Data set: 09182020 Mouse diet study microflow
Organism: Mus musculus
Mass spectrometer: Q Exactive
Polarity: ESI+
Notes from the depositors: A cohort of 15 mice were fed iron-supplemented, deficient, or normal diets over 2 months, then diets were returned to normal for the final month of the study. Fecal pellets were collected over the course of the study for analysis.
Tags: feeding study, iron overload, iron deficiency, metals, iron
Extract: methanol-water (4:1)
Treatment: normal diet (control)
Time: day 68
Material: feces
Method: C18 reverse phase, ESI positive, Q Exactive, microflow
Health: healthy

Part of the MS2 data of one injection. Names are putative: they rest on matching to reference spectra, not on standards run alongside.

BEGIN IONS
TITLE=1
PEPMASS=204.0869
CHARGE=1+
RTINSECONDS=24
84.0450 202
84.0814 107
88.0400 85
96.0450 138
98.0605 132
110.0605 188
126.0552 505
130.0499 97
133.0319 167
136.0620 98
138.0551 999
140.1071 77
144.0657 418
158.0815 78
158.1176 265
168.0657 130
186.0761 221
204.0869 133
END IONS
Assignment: Composition C8H14NO5+; not identified further.
Fragment ions: 84.0450 C4H6NO+; 84.0814 C5H10N+; 88.0400 C3H6NO2+; 96.0450 C5H6NO+; 98.0605 C5H8NO+; 110.0605 C6H8NO+; 126.0552 C6H8NO2+; 130.0499 C5H8NO3+; 138.0551 C7H8NO2+; 144.0657 C6H10NO3+; 158.0815 C7H12NO3+; 168.0657 C8H10NO3+; 186.0761 C8H12NO4+; 204.0869 C8H14NO5+ precursor

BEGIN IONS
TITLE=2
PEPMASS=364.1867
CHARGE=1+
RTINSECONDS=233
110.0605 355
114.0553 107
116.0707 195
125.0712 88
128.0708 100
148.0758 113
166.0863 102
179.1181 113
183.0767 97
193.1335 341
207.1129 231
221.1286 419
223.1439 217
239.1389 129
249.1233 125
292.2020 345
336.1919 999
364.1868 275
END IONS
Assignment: Composition C18H26N3O5+; not identified further.
Fragment ions: 110.0605 C6H8NO+; 114.0553 C5H8NO2+; 116.0707 C5H10NO2+; 125.0712 C6H9N2O+; 128.0708 C6H10NO2+; 148.0758 C9H10NO+; 166.0863 C9H12NO2+; 179.1181 C10H15N2O+; 183.0767 C8H11N2O3+; 193.1335 C11H17N2O+; 207.1129 C11H15N2O2+; 221.1286 C12H17N2O2+; 223.1439 C12H19N2O2+; 239.1389 C12H19N2O3+; 249.1233 C13H17N2O3+; 292.2020 C16H26N3O2+; 336.1919 C17H26N3O4+; 364.1868 C18H26N3O5+ precursor

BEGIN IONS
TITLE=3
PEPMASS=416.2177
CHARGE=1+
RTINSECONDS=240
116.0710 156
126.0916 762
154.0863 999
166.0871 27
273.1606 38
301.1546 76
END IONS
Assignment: C22H30N3O5+; most likely C22H29N3O5 as [M+H]+. No structure assigned.
Fragment ions: 116.0710 C5H10NO2+; 126.0916 C7H12NO+; 154.0863 C8H12NO2+; 301.1546 C17H21N2O3+

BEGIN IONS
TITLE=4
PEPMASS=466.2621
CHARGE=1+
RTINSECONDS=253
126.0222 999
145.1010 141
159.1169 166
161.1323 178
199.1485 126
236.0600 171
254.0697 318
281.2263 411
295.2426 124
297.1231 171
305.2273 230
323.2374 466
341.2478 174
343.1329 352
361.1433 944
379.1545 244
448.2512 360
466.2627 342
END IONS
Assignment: Composition C25H40NO5S+; not identified further. Likely class: Steroids and steroid derivatives.
Fragment ions: 126.0222 C2H8NO3S+; 145.1010 C11H13+; 159.1169 C12H15+; 161.1323 C12H17+; 199.1485 C15H19+; 236.0600 C8H14NO5S+; 281.2263 C21H29+; 295.2426 C22H31+; 305.2273 C23H29+; 323.2374 C23H31O+; 341.2478 C23H33O2+; 448.2512 C25H38NO4S+; 466.2627 C25H40NO5S+ precursor

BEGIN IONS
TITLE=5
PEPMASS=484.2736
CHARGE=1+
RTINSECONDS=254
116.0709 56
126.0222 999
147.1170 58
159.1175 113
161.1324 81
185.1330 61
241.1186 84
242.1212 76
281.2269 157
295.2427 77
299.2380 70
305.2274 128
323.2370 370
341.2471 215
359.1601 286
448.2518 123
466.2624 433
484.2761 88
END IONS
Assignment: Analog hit: taurohyocholic acid | CC(CCC(=O)NCCS(=O)(=O)O)C1CCC2C3C(O)C(O)C4CC(O)CCC4(C)C3CCC12C | [M+H-H2O]+ | delta -14.0157 | -CH2. Ion formula C25H42NO6S+. The link is tentative.
Fragment ions: 126.0222 C2H8NO3S+; 147.1170 C11H15+; 159.1175 C12H15+; 161.1324 C12H17+; 185.1330 C14H17+; 305.2274 C23H29+; 323.2370 C23H31O+; 341.2471 C23H33O2+; 448.2518 C25H38NO4S+; 466.2624 C25H40NO5S+; 484.2761 C25H42NO6S+ precursor

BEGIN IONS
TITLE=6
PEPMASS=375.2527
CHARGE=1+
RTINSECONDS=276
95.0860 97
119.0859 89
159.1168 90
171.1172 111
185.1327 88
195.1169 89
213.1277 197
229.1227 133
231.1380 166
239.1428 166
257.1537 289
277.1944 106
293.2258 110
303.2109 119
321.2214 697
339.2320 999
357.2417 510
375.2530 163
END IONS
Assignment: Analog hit: 3a-7,12-diketo-cholanic-acid | CC(CCC(=O)O)C1CCC2C3C(=O)CC4CC(O)CCC4(C)C3CC(=O)C12C | [M+H]+ | delta -30.0106 | -CH2O. Ion C23H35O4+, neutral C23H34O4. The formula is firmer than the structure.
Fragment ions: 95.0860 C7H11+; 119.0859 C9H11+; 159.1168 C12H15+; 171.1172 C13H15+; 185.1327 C14H17+; 195.1169 C15H15+; 213.1277 C15H17O+; 229.1227 C15H17O2+; 257.1537 C17H21O2+; 293.2258 C22H29+; 303.2109 C23H27+; 321.2214 C23H29O+; 339.2320 C23H31O2+; 357.2417 C23H33O3+; 375.2530 C23H35O4+ precursor

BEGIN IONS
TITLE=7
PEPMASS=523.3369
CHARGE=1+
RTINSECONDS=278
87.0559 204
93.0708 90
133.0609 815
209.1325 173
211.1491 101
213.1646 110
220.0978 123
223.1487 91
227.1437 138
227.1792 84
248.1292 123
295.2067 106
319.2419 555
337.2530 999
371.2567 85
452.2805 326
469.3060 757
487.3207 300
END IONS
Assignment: Level 2: Asn-CA | C28H46N2O7 | [M+H]+ | CC(CCC(=O)NC(CC(N)=O)C(=O)O)C1CCC2C3C(O)CC4CC(O)CCC4(C)C3CC(O)C12C Stereochemistry is not determined.
Fragment ions: 87.0559 C3H7N2O+; 93.0708 C7H9+; 133.0609 C4H9N2O3+; 209.1325 C16H17+; 211.1491 C16H19+; 213.1646 C16H21+; 223.1487 C17H19+; 227.1437 C16H19O+; 227.1792 C17H23+; 452.2805 C28H38NO4+; 469.3060 C28H41N2O4+

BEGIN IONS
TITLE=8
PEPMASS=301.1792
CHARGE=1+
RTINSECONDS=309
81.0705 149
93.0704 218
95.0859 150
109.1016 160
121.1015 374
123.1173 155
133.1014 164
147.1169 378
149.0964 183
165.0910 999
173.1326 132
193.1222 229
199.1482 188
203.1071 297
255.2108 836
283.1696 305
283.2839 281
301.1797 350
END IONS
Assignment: Composition C19H25O3+; not identified further.
Fragment ions: 81.0705 C6H9+; 93.0704 C7H9+; 95.0859 C7H11+; 109.1016 C8H13+; 121.1015 C9H13+; 123.1173 C9H15+; 133.1014 C10H13+; 147.1169 C11H15+; 149.0964 C10H13O+; 165.0910 C10H13O2+; 173.1326 C13H17+; 193.1222 C12H17O2+; 199.1482 C15H19+; 203.1071 C13H15O2+; 283.1696 C19H23O2+; 301.1797 C19H25O3+ precursor

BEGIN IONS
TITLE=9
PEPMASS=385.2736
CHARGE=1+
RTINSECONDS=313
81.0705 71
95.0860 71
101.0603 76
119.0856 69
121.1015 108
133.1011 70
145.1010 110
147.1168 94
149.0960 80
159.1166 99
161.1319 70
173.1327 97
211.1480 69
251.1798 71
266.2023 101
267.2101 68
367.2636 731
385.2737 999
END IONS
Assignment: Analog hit: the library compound | CC(C=CC(=O)O)C1CCC2C3C(O)CC4CC(O)CCC4(C)C3CCC12C | [M+H-H2O]+ | delta +12.0000 | +C. Ion formula C25H37O3+. Treat the relationship as a lead only.
Fragment ions: 95.0860 C7H11+; 119.0856 C9H11+; 121.1015 C9H13+; 133.1011 C10H13+; 145.1010 C11H13+; 147.1168 C11H15+; 159.1166 C12H15+; 161.1319 C12H17+; 173.1327 C13H17+; 211.1480 C16H19+; 251.1798 C19H23+; 367.2636 C25H35O2+; 385.2737 C25H37O3+ precursor

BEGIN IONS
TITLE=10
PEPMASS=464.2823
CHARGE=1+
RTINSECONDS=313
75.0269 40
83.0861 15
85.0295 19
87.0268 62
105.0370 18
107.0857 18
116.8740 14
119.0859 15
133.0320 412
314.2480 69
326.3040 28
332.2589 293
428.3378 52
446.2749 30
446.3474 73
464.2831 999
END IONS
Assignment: Best ion formula, uncertain: C26H42NO4S+.
Fragment ions: 75.0269 C3H7S+; 87.0268 C4H7S+; 105.0370 C4H9OS+; 107.0857 C8H11+; 133.0320 C5H9O2S+; 314.2480 C21H32NO+; 332.2589 C21H34NO2+; 464.2831 C26H42NO4S+ precursor

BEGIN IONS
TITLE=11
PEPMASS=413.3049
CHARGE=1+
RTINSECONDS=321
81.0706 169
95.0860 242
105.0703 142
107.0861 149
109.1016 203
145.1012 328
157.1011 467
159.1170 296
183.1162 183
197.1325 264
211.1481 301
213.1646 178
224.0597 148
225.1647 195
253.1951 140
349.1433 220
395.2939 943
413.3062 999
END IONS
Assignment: Level 3: related to the [M+H-2H2O]+ ion of trihydroxycholestanoic acid, CC(CCCC(C)C1CCC2C3C(O)CC4CC(O)CCC4(C)C3CC(O)C12C)C(=O)O, with -H2 (-2.0157 Da). That gives C27H41O3+. The scaffold is a hypothesis.
Fragment ions: 95.0860 C7H11+; 105.0703 C8H9+; 107.0861 C8H11+; 109.1016 C8H13+; 145.1012 C11H13+; 157.1011 C12H13+; 159.1170 C12H15+; 183.1162 C14H15+; 197.1325 C15H17+; 211.1481 C16H19+; 213.1646 C16H21+; 225.1647 C17H21+; 253.1951 C19H25+; 395.2939 C27H39O2+; 413.3062 C27H41O3+ precursor

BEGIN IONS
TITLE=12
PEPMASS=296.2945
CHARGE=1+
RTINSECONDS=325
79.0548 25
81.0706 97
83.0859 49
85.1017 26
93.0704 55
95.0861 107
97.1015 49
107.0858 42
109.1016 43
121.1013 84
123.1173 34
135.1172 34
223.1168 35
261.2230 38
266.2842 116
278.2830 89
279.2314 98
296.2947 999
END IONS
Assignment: Composition C19H38NO+; not identified further.
Fragment ions: 79.0548 C6H7+; 81.0706 C6H9+; 83.0859 C6H11+; 85.1017 C6H13+; 93.0704 C7H9+; 95.0861 C7H11+; 97.1015 C7H13+; 107.0858 C8H11+; 109.1016 C8H13+; 121.1013 C9H13+; 123.1173 C9H15+; 135.1172 C10H15+; 266.2842 C18H36N+; 296.2947 C19H38NO+ precursor

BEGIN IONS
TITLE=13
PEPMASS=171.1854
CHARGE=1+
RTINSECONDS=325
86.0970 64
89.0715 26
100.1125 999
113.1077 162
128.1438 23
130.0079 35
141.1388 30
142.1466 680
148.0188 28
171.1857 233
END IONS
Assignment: C10H23N2+; most likely C10H22N2 as [M+H]+. No structure assigned.
Fragment ions: 86.0970 C5H12N+; 100.1125 C6H14N+; 113.1077 C6H13N2+; 171.1857 C10H23N2+ precursor
Structure candidates for C10H22N2 [M+H]+, most likely first: N,N,N',N'-tetraethylethene-1,2-diamine, CCN(C=CN(CC)CC)CC (13%); none of these (87%)

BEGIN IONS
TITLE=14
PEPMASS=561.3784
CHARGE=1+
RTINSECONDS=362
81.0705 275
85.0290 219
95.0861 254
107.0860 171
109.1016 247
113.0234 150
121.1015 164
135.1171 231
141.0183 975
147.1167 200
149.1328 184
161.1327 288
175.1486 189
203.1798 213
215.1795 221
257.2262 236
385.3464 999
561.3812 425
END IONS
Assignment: Best ion formula, uncertain: C33H53O7+.
Fragment ions: 81.0705 C6H9+; 85.0290 C4H5O2+; 95.0861 C7H11+; 107.0860 C8H11+; 109.1016 C8H13+; 113.0234 C5H5O3+; 121.1015 C9H13+; 135.1171 C10H15+; 141.0183 C6H5O4+; 147.1167 C11H15+; 149.1328 C11H17+; 161.1327 C12H17+; 175.1486 C13H19+; 203.1798 C15H23+; 215.1795 C16H23+; 257.2262 C19H29+; 385.3464 C27H45O+; 561.3812 C33H53O7+ precursor

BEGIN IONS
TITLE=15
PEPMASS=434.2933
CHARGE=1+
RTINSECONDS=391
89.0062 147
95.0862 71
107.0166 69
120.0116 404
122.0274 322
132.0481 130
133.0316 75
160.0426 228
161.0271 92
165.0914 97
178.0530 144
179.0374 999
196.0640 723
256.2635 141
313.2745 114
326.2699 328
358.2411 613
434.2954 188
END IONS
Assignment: C22H44NO5S+; most likely C22H43NO5S as [M+H]+. No structure assigned. Likely class: Carboxylic acids and derivatives.
Fragment ions: 89.0062 C3H5OS+; 95.0862 C7H11+; 107.0166 C3H7O2S+; 120.0116 C3H6NO2S+; 122.0274 C3H8NO2S+; 132.0481 C5H10NOS+; 133.0316 C5H9O2S+; 160.0426 C6H10NO2S+; 161.0271 C6H9O3S+; 165.0914 C10H13O2+; 178.0530 C6H12NO3S+; 179.0374 C6H11O4S+; 196.0640 C6H14NO4S+; 256.2635 C16H34NO+; 313.2745 C19H37O3+; 326.2699 C19H36NO3+; 358.2411 C19H36NO3S+; 434.2954 C22H44NO5S+ precursor
Structure candidates for C22H43NO5S [M+H]+, most likely first: CCCCCCCCCCCCCCCC(=O)NC(CSCC(O)CO)C(=O)O (50%); CCCCCCCCCCCCCCCC(=O)NC(CSC(CO)CO)C(=O)O (9%); none of these (41%)

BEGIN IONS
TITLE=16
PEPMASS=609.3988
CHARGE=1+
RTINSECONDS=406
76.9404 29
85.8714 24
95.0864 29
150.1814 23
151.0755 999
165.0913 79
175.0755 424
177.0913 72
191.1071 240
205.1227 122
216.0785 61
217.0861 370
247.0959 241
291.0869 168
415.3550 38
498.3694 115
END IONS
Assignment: C34H57O9+; most likely C34H56O9 as [M+H]+. No structure assigned. Likely class: Prenol lipids.
Fragment ions: 151.0755 C9H11O2+; 165.0913 C10H13O2+; 175.0755 C11H11O2+; 177.0913 C11H13O2+; 191.1071 C12H15O2+; 205.1227 C13H17O2+; 217.0861 C13H13O3+; 291.0869 C15H15O6+; 498.3694 C32H50O4+•

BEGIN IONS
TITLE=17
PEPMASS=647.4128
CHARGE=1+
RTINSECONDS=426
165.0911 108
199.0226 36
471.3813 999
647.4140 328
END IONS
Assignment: C35H60NaO9+; most likely C35H60O9 as [M+Na]+. No structure assigned.
Fragment ions: 165.0911 C10H13O2+; 471.3813 C29H52NaO3+; 647.4140 C35H60NaO9+ precursor

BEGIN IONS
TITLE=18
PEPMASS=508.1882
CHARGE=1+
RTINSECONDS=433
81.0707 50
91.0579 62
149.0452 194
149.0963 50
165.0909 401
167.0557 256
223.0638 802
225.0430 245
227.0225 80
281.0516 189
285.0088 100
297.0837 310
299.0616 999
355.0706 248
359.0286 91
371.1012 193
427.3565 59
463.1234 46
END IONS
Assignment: No confident match or formula.

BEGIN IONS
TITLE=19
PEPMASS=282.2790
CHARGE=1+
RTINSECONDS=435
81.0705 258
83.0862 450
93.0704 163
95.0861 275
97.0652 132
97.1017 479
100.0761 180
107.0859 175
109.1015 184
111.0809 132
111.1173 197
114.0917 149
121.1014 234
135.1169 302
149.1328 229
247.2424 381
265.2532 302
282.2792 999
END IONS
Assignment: Composition C18H36NO+; not identified further. Likely class: Fatty Acyls. May be an in-source fragment.
Fragment ions: 81.0705 C6H9+; 83.0862 C6H11+; 93.0704 C7H9+; 95.0861 C7H11+; 97.0652 C6H9O+; 97.1017 C7H13+; 100.0761 C5H10NO+; 107.0859 C8H11+; 109.1015 C8H13+; 111.0809 C7H11O+; 111.1173 C8H15+; 114.0917 C6H12NO+; 121.1014 C9H13+; 135.1169 C10H15+; 149.1328 C11H17+; 247.2424 C18H31+; 265.2532 C18H33O+; 282.2792 C18H36NO+ precursor

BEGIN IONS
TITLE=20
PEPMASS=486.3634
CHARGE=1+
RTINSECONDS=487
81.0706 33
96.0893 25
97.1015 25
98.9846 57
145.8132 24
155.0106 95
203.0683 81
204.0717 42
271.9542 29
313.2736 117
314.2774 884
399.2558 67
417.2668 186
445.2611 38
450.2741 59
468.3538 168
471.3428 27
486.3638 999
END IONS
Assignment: No confident match or formula.

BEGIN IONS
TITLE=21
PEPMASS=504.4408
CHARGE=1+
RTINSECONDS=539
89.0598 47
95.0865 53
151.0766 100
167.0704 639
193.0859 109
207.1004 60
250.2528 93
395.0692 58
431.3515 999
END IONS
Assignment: Best ion formula, uncertain: C32H58NO3+.
Fragment ions: 95.0865 C7H11+; 167.0704 C9H11O3+; 193.0859 C11H13O3+; 250.2528 C17H32N+; 431.3515 C28H47O3+

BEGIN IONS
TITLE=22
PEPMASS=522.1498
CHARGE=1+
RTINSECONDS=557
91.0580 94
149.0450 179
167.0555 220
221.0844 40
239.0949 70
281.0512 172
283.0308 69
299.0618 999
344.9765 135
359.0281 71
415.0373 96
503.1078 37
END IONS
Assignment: Not annotated.

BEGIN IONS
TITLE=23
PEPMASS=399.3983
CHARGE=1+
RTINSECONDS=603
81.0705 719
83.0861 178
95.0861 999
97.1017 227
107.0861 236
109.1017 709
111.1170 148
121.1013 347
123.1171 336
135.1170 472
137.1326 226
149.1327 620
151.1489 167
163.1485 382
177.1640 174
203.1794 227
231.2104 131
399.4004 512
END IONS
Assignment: Composition C29H51+; not identified further. Likely class: Steroids and steroid derivatives.
Fragment ions: 81.0705 C6H9+; 83.0861 C6H11+; 95.0861 C7H11+; 97.1017 C7H13+; 107.0861 C8H11+; 109.1017 C8H13+; 111.1170 C8H15+; 121.1013 C9H13+; 123.1171 C9H15+; 135.1170 C10H15+; 137.1326 C10H17+; 149.1327 C11H17+; 151.1489 C11H19+; 163.1485 C12H19+; 177.1640 C13H21+; 203.1794 C15H23+; 231.2104 C17H27+; 399.4004 C29H51+ precursor
